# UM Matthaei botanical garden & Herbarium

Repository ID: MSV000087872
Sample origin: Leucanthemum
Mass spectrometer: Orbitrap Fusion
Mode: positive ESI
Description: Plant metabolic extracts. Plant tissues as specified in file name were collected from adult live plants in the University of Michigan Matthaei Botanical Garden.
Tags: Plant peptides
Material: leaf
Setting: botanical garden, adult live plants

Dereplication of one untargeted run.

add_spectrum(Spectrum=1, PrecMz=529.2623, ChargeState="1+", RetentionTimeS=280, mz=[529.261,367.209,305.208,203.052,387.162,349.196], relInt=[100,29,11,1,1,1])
Ion C24H42NaO11+, likely [M+Na]+ of C24H42O11; structure open. Estimated probability 0.98.
Peak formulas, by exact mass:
  529.261 = precursor
  367.209 = C18H32NaO6+
  305.208 = C17H30NaO3+

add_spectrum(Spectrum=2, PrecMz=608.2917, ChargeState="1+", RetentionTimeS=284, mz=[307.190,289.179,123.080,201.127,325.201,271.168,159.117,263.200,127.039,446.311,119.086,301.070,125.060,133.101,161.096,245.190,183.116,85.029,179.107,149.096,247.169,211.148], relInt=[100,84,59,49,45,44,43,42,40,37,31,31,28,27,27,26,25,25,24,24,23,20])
Ion formula C27H46NO14+; adduct and structure open. Estimated probability 0.97.
Peak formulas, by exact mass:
  446.311 = C23H44NO7+
  325.201 = C18H29O5+
  307.190 = C18H27O4+
  301.070 = C16H13O6+
  289.179 = C18H25O3+
  271.168 = C18H23O2+
  263.200 = C17H27O2+
  247.169 = C16H23O2+
  245.190 = C17H25O+
  211.148 = C16H19+
  201.127 = C14H17O+
  179.107 = C11H15O2+
  161.096 = C11H13O+
  159.117 = C12H15+
  149.096 = C10H13O+
  133.101 = C10H13+
  127.039 = C6H7O3+
  125.060 = C7H9O2+
  123.080 = C8H11O+
  119.086 = C9H11+
  85.029 = C4H5O2+

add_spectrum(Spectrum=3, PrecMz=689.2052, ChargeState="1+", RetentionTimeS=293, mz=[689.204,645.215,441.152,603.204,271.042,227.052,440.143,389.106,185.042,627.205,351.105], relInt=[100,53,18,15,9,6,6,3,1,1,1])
Ion C31H38NaO16+, likely [M+Na]+ of C31H38O16; structure open. Likely class: Lignan glycosides. Estimated probability 0.98.
Peak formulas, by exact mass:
  689.204 = precursor
  645.215 = C30H38NaO14+ (CO2 lost)
  603.204 = C28H36NaO13+ (C3H2O3 lost)
  441.152 = C22H26NaO8+
  440.143 = C22H25NaO8+•
  389.106 = C14H22NaO11+
  271.042 = C9H12NaO8+
  227.052 = C8H12NaO6+

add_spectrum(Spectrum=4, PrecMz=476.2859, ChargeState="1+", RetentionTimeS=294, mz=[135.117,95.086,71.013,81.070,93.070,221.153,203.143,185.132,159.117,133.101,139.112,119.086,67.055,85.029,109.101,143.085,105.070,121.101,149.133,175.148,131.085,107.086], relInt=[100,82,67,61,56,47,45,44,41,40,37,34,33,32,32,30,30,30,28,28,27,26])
Best ion formula, uncertain: C23H42NO9+. Another ion of the same compound would help confirm this. Estimated probability 0.86.
Peak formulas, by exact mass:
  221.153 = C14H21O2+
  203.143 = C14H19O+
  185.132 = C14H17+
  175.148 = C13H19+
  159.117 = C12H15+
  149.133 = C11H17+
  143.085 = C11H11+
  139.112 = C9H15O+
  135.117 = C10H15+
  133.101 = C10H13+
  131.085 = C10H11+
  121.101 = C9H13+
  119.086 = C9H11+
  109.101 = C8H13+
  107.086 = C8H11+
  105.070 = C8H9+
  95.086 = C7H11+
  93.070 = C7H9+
  85.029 = C4H5O2+
  81.070 = C6H9+
  71.013 = C3H3O2+
  67.055 = C5H7+

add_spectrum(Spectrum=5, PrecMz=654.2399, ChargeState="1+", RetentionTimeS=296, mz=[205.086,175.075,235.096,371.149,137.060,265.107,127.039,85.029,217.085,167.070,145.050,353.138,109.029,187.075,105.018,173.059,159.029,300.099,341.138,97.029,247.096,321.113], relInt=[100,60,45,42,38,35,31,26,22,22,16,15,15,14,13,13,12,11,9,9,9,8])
Ion C30H40NO15+, likely [M+NH4]+ of C30H36O15; structure open. Likely class: Lignan glycosides. Estimated probability 0.99.
Peak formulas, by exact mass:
  371.149 = C21H23O6+
  353.138 = C21H21O5+
  341.138 = C20H21O5+
  321.113 = C20H17O4+
  300.099 = C17H16O5+•
  265.107 = C14H17O5+
  247.096 = C14H15O4+
  235.096 = C13H15O4+
  217.085 = C13H13O3+
  205.086 = C12H13O3+
  187.075 = C12H11O2+
  175.075 = C11H11O2+
  173.059 = C11H9O2+
  167.070 = C9H11O3+
  159.029 = C6H7O5+
  145.050 = C6H9O4+
  137.060 = C8H9O2+
  127.039 = C6H7O3+
  109.029 = C6H5O2+
  105.018 = C3H5O4+
  97.029 = C5H5O2+
  85.029 = C4H5O2+

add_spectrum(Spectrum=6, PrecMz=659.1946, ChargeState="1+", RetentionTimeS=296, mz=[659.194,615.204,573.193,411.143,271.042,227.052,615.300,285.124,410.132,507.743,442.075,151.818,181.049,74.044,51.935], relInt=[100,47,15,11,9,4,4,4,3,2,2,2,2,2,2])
Ion C30H36NaO15+, likely [M+Na]+ of C30H36O15; structure open. Estimated probability 0.95.
Peak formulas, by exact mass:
  659.194 = precursor
  615.204 = C29H36NaO13+ (CO2 lost)
  573.193 = C27H34NaO12+ (C3H2O3 lost)
  285.124 = C19H18NaO+
  271.042 = C9H12NaO8+
  227.052 = C8H12NaO6+
  181.049 = C9H9O4+

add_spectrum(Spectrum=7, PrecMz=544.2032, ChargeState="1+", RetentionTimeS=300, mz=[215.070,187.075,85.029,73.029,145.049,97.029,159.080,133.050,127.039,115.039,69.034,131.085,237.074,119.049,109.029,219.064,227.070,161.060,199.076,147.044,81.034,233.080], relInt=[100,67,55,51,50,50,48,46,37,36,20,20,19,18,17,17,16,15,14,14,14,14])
Ion C24H34NO13+, likely [M+NH4]+ of C24H30O13; structure open. Estimated probability 0.99.
Peak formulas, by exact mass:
  233.080 = C13H13O4+
  227.070 = C14H11O3+
  219.064 = C12H11O4+
  215.070 = C13H11O3+
  199.076 = C13H11O2+
  187.075 = C12H11O2+
  161.060 = C10H9O2+
  159.080 = C11H11O+
  147.044 = C9H7O2+
  145.049 = C6H9O4+
  133.050 = C5H9O4+
  131.085 = C10H11+
  127.039 = C6H7O3+
  119.049 = C8H7O+
  115.039 = C5H7O3+
  109.029 = C6H5O2+
  97.029 = C5H5O2+
  85.029 = C4H5O2+
  81.034 = C5H5O+
  73.029 = C3H5O2+
  69.034 = C4H5O+

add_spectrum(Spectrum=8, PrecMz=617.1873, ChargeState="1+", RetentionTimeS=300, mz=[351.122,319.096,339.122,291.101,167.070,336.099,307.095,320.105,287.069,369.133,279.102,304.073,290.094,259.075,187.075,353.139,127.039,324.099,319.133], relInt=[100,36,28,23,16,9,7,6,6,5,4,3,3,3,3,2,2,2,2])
Ion formula C30H33O14+; adduct and structure open. Estimated probability 0.96.
Peak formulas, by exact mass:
  369.133 = C21H21O6+
  351.122 = C21H19O5+
  339.122 = C20H19O5+
  319.096 = C20H15O4+
  307.095 = C19H15O4+
  291.101 = C19H15O3+
  287.069 = C19H11O3+
  279.102 = C18H15O3+
  167.070 = C9H11O3+
Candidates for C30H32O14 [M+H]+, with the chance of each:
  0.11 COc1cc2c(OC3OC(COC(=O)CC(=O)O)C(O)C(O)C3O)c(CO)c(C)c(-c3ccc4c(c3)OCO4)c2cc1OC (in silico)
  0.89 something else

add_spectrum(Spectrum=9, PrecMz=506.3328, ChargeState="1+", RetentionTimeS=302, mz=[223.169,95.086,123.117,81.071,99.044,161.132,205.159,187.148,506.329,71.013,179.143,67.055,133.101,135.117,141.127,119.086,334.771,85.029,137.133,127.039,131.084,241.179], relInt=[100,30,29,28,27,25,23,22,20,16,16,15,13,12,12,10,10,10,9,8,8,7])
Ion formula C25H48NO9+; adduct and structure open. Estimated probability 0.98.
Peak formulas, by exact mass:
  506.329 = precursor
  241.179 = C14H25O3+
  223.169 = C14H23O2+
  205.159 = C14H21O+
  187.148 = C14H19+
  179.143 = C12H19O+
  161.132 = C12H17+
  141.127 = C9H17O+
  137.133 = C10H17+
  135.117 = C10H15+
  133.101 = C10H13+
  127.039 = C6H7O3+
  123.117 = C9H15+
  119.086 = C9H11+
  99.044 = C5H7O2+
  95.086 = C7H11+
  85.029 = C4H5O2+
  81.071 = C6H9+
  71.013 = C3H3O2+
  67.055 = C5H7+

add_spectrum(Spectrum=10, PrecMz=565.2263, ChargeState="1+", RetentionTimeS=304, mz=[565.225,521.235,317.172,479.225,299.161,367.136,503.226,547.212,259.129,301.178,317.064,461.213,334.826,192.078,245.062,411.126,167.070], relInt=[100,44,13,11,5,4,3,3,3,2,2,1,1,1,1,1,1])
Ion C26H38NaO12+, likely [M+Na]+ of C26H38O12; structure open. Estimated probability 0.93.
Peak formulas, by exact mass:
  565.225 = precursor
  521.235 = C25H38NaO10+ (CO2 lost)
  503.226 = C25H36NaO9+ (CH2O3 lost)
  479.225 = C23H36NaO9+ (C3H2O3 lost)
  367.136 = C16H24NaO8+
  317.172 = C17H26NaO4+
  299.161 = C17H24NaO3+
  259.129 = C14H20NaO3+

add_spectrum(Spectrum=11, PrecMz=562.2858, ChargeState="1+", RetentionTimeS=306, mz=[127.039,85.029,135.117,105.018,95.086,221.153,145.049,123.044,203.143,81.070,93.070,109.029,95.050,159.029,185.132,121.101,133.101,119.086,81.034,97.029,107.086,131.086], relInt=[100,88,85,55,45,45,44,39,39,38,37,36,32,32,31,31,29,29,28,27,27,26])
Ion C26H44NO12+, likely [M+NH4]+ of C26H40O12; structure open. Estimated probability 0.98.
Peak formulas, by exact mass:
  221.153 = C14H21O2+
  203.143 = C14H19O+
  185.132 = C14H17+
  159.029 = C6H7O5+
  145.049 = C6H9O4+
  135.117 = C10H15+
  133.101 = C10H13+
  131.086 = C10H11+
  127.039 = C6H7O3+
  123.044 = C7H7O2+
  121.101 = C9H13+
  119.086 = C9H11+
  109.029 = C6H5O2+
  107.086 = C8H11+
  105.018 = C3H5O4+
  97.029 = C5H5O2+
  95.086 = C7H11+
  95.050 = C6H7O+
  93.070 = C7H9+
  85.029 = C4H5O2+
  81.070 = C6H9+
  81.034 = C5H5O+

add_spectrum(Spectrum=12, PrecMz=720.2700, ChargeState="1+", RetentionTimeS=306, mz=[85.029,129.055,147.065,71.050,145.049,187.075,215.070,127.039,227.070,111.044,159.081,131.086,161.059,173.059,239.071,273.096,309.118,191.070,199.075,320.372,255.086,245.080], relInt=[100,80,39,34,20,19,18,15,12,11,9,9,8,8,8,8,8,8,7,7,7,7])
Ion C31H46NO18+, likely [M+NH4]+ of C31H42O18; structure open. Estimated probability 0.77.
Peak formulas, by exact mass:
  309.118 = C12H21O9+
  273.096 = C12H17O7+
  255.086 = C12H15O6+
  239.071 = C15H11O3+
  227.070 = C14H11O3+
  215.070 = C13H11O3+
  199.075 = C13H11O2+
  191.070 = C11H11O3+
  187.075 = C12H11O2+
  161.059 = C10H9O2+
  159.081 = C11H11O+
  147.065 = C6H11O4+
  145.049 = C6H9O4+
  131.086 = C10H11+
  129.055 = C6H9O3+
  127.039 = C6H7O3+
  111.044 = C6H7O2+
  85.029 = C4H5O2+
  71.050 = C4H7O+

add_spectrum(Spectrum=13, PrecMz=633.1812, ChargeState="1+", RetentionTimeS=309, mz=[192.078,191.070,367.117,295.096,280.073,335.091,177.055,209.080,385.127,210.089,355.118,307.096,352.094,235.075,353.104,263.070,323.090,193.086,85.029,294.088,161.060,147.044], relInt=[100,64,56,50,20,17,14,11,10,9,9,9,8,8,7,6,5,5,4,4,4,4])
Best ion formula, uncertain: C30H33O15+. Estimated probability 0.63.
Peak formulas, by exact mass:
  385.127 = C21H21O7+
  367.117 = C21H19O6+
  355.118 = C20H19O6+
  353.104 = C20H17O6+
  335.091 = C20H15O5+
  323.090 = C19H15O5+
  307.096 = C19H15O4+
  295.096 = C18H15O4+
  280.073 = C17H12O4+•
  263.070 = C17H11O3+
  235.075 = C16H11O2+
  209.080 = C11H13O4+
  193.086 = C11H13O3+
  192.078 = C11H12O3+•
  191.070 = C11H11O3+
  177.055 = C10H9O3+
  161.060 = C10H9O2+
  147.044 = C9H7O2+
  85.029 = C4H5O2+

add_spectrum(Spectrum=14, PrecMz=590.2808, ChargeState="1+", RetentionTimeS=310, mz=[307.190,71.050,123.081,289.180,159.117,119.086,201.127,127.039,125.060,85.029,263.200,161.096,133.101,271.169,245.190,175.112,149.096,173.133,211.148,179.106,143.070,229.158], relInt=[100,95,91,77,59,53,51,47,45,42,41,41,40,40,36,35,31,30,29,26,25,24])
Ion C27H44NO13+, likely [M+NH4]+ of C27H40O13; structure open. Estimated probability 0.92.
Peak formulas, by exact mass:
  307.190 = C18H27O4+
  289.180 = C18H25O3+
  271.169 = C18H23O2+
  263.200 = C17H27O2+
  245.190 = C17H25O+
  229.158 = C16H21O+
  211.148 = C16H19+
  201.127 = C14H17O+
  179.106 = C11H15O2+
  175.112 = C12H15O+
  173.133 = C13H17+
  161.096 = C11H13O+
  159.117 = C12H15+
  149.096 = C10H13O+
  143.070 = C7H11O3+
  133.101 = C10H13+
  127.039 = C6H7O3+
  125.060 = C7H9O2+
  123.081 = C8H11O+
  119.086 = C9H11+
  85.029 = C4H5O2+
  71.050 = C4H7O+

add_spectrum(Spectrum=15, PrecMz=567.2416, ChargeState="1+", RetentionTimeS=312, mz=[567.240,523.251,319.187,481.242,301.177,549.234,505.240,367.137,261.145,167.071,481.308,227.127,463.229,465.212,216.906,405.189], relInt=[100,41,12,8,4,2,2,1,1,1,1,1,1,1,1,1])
Ion C26H40NaO12+, likely [M+Na]+ of C26H40O12; structure open. Estimated probability 0.96.
Peak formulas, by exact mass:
  567.240 = precursor
  523.251 = C25H40NaO10+ (CO2 lost)
  481.242 = C23H38NaO9+ (C3H2O3 lost)
  319.187 = C17H28NaO4+
  301.177 = C17H26NaO3+

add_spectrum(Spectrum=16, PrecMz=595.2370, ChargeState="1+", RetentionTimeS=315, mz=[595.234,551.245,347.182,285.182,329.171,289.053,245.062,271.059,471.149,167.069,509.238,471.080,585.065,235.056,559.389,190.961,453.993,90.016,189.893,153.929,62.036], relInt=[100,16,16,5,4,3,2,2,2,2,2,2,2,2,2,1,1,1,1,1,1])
Ion C27H40NaO13+, likely [M+Na]+ of C27H40O13; structure open. Estimated probability 0.96.
Peak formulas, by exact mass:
  595.234 = precursor
  551.245 = C26H40NaO11+ (CO2 lost)
  347.182 = C18H28NaO5+
  329.171 = C18H26NaO4+
  289.053 = C9H14NaO9+
  285.182 = C17H26NaO2+
  245.062 = C8H14NaO7+

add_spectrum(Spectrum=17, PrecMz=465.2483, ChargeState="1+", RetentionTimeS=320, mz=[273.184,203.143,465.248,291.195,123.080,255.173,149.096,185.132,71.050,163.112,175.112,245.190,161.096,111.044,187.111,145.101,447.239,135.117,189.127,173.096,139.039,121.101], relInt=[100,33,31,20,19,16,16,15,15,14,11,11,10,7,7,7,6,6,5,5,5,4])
Ion formula C25H37O8+; adduct and structure open. Estimated probability 0.97.
Peak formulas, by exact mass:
  465.248 = precursor
  447.239 = C25H35O7+ (H2O lost)
  291.195 = C18H27O3+
  273.184 = C18H25O2+
  255.173 = C18H23O+
  245.190 = C17H25O+
  203.143 = C14H19O+
  189.127 = C13H17O+
  187.111 = C13H15O+
  185.132 = C14H17+
  175.112 = C12H15O+
  173.096 = C12H13O+
  163.112 = C11H15O+
  161.096 = C11H13O+
  149.096 = C10H13O+
  145.101 = C11H13+
  139.039 = C7H7O3+
  135.117 = C10H15+
  123.080 = C8H11O+
  121.101 = C9H13+
  111.044 = C6H7O2+
  71.050 = C4H7O+

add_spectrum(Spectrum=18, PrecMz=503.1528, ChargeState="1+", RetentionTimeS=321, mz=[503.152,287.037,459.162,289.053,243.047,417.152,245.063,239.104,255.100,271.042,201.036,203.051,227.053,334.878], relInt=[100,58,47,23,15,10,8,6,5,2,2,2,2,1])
Ion C23H28NaO11+, likely [M+Na]+ of C23H28O11; structure open. Estimated probability 0.99.
Peak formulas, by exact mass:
  503.152 = precursor
  459.162 = C22H28NaO9+ (CO2 lost)
  417.152 = C20H26NaO8+ (C3H2O3 lost)
  289.053 = C9H14NaO9+
  287.037 = C9H12NaO9+
  255.100 = C14H16NaO3+
  245.063 = C8H14NaO7+
  243.047 = C8H12NaO7+
  239.104 = C14H16NaO2+

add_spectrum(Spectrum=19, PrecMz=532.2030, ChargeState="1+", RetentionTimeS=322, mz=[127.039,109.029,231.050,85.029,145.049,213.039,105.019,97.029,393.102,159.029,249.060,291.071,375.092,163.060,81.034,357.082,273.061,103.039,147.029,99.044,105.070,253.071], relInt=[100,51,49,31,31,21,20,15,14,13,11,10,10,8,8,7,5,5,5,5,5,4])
Ion C23H34NO13+, likely [M+NH4]+ of C23H30O13; structure open. Estimated probability 0.99.
Peak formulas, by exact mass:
  393.102 = C15H21O12+
  375.092 = C15H19O11+
  357.082 = C15H17O10+
  291.071 = C11H15O9+
  273.061 = C11H13O8+
  249.060 = C9H13O8+
  231.050 = C9H11O7+
  213.039 = C9H9O6+
  163.060 = C6H11O5+
  159.029 = C6H7O5+
  147.029 = C5H7O5+
  145.049 = C6H9O4+
  127.039 = C6H7O3+
  109.029 = C6H5O2+
  105.070 = C8H9+
  105.019 = C3H5O4+
  103.039 = C4H7O3+
  99.044 = C5H7O2+
  97.029 = C5H5O2+
  85.029 = C4H5O2+
  81.034 = C5H5O+

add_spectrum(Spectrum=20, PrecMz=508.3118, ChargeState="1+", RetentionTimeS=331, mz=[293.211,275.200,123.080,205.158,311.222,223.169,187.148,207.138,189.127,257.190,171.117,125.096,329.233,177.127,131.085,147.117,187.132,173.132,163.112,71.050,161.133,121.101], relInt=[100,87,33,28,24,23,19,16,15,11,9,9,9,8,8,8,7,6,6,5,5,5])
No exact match. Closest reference: Atractyloside A, CC(C)(OC1OC(CO)C(O)C(O)C1O)C1CCC(O)(CO)C2CC(=O)C(C)(O)C2C1 ([M+NH4]+ 466.2647), shifted by +42.0470 (+C3H6). Formula C24H42O10, [M+NH4]+. The scaffold is a hypothesis.
Peak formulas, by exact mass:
  311.222 = C18H31O4+
  275.200 = C18H27O2+
  257.190 = C18H25O+
  223.169 = C14H23O2+
  205.158 = C14H21O+
  189.127 = C13H17O+
  187.148 = C14H19+
  177.127 = C12H17O+
  173.132 = C13H17+
  171.117 = C13H15+
  163.112 = C11H15O+
  161.133 = C12H17+
  147.117 = C11H15+
  131.085 = C10H11+
  123.080 = C8H11O+
  121.101 = C9H13+

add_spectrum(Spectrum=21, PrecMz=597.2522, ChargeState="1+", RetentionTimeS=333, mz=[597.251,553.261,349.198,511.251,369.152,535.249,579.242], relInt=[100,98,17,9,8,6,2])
Ion C27H42NaO13+, likely [M+Na]+ of C27H42O13; structure open. Estimated probability 0.97.
Peak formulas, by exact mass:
  597.251 = precursor
  553.261 = C26H42NaO11+ (CO2 lost)
  535.249 = C26H40NaO10+ (CH2O3 lost)
  511.251 = C24H40NaO10+ (C3H2O3 lost)
  369.152 = C16H26NaO8+
  349.198 = C18H30NaO5+

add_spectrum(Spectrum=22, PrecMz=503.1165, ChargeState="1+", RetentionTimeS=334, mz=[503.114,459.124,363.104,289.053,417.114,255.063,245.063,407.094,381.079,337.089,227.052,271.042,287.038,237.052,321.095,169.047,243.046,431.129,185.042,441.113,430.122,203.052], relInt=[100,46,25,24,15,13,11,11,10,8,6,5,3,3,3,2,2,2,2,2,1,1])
Ion C22H24NaO12+, likely [M+Na]+ of C22H24O12; structure open. Estimated probability 0.99.
Peak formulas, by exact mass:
  503.114 = precursor
  459.124 = C21H24NaO10+ (CO2 lost)
  417.114 = C19H22NaO9+ (C3H2O3 lost)
  407.094 = C17H20NaO10+ (C5H4O2 lost)
  381.079 = C15H18NaO10+
  363.104 = C16H20NaO8+
  337.089 = C14H18NaO8+
  321.095 = C14H18NaO7+
  289.053 = C9H14NaO9+
  287.038 = C9H12NaO9+
  271.042 = C9H12NaO8+
  255.063 = C13H12NaO4+
  245.063 = C8H14NaO7+
  237.052 = C13H10NaO3+
  227.052 = C8H12NaO6+
  169.047 = C6H10NaO4+

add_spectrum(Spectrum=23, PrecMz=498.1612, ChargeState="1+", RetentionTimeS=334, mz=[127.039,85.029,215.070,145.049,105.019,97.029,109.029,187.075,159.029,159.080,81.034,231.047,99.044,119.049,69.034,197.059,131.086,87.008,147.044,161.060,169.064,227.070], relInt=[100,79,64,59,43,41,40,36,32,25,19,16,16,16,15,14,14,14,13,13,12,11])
Ion C22H28NO12+, likely [M+NH4]+ of C22H24O12; structure open. Estimated probability 0.99.
Peak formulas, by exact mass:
  227.070 = C14H11O3+
  215.070 = C13H11O3+
  197.059 = C13H9O2+
  187.075 = C12H11O2+
  169.064 = C12H9O+
  161.060 = C10H9O2+
  159.080 = C11H11O+
  159.029 = C6H7O5+
  147.044 = C9H7O2+
  145.049 = C6H9O4+
  131.086 = C10H11+
  127.039 = C6H7O3+
  119.049 = C8H7O+
  109.029 = C6H5O2+
  105.019 = C3H5O4+
  99.044 = C5H7O2+
  97.029 = C5H5O2+
  87.008 = C3H3O3+
  85.029 = C4H5O2+
  81.034 = C5H5O+
  69.034 = C4H5O+

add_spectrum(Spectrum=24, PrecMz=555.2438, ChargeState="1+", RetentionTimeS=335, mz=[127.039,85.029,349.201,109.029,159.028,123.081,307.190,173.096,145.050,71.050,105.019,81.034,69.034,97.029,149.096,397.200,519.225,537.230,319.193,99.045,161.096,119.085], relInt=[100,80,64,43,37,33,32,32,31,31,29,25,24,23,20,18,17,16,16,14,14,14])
Ion C27H39O12+, likely [M+H]+ of C27H38O12; structure open. Estimated probability 0.90.
Peak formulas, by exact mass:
  519.225 = C27H35O10+ (2 H2O lost)
  397.200 = C24H29O5+
  349.201 = C20H29O5+
  307.190 = C18H27O4+
  173.096 = C12H13O+
  161.096 = C11H13O+
  159.028 = C6H7O5+
  149.096 = C10H13O+
  145.050 = C6H9O4+
  127.039 = C6H7O3+
  123.081 = C8H11O+
  119.085 = C9H11+
  109.029 = C6H5O2+
  105.019 = C3H5O4+
  99.045 = C5H7O2+
  97.029 = C5H5O2+
  85.029 = C4H5O2+
  81.034 = C5H5O+
  71.050 = C4H7O+
  69.034 = C4H5O+

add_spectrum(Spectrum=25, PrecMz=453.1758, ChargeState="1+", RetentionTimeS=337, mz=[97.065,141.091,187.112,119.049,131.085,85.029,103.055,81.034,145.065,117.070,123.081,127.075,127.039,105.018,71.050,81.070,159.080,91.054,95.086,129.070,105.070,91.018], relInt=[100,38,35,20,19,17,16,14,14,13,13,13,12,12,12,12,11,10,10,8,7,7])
Ion formula C22H29O10+; adduct and structure open. Estimated probability 1.00.
Peak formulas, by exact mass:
  187.112 = C13H15O+
  159.080 = C11H11O+
  145.065 = C10H9O+
  141.091 = C8H13O2+
  131.085 = C10H11+
  129.070 = C10H9+
  127.075 = C7H11O2+
  127.039 = C6H7O3+
  123.081 = C8H11O+
  119.049 = C8H7O+
  117.070 = C9H9+
  105.070 = C8H9+
  105.018 = C3H5O4+
  103.055 = C8H7+
  97.065 = C6H9O+
  95.086 = C7H11+
  91.054 = C7H7+
  85.029 = C4H5O2+
  81.070 = C6H9+
  81.034 = C5H5O+
  71.050 = C4H7O+
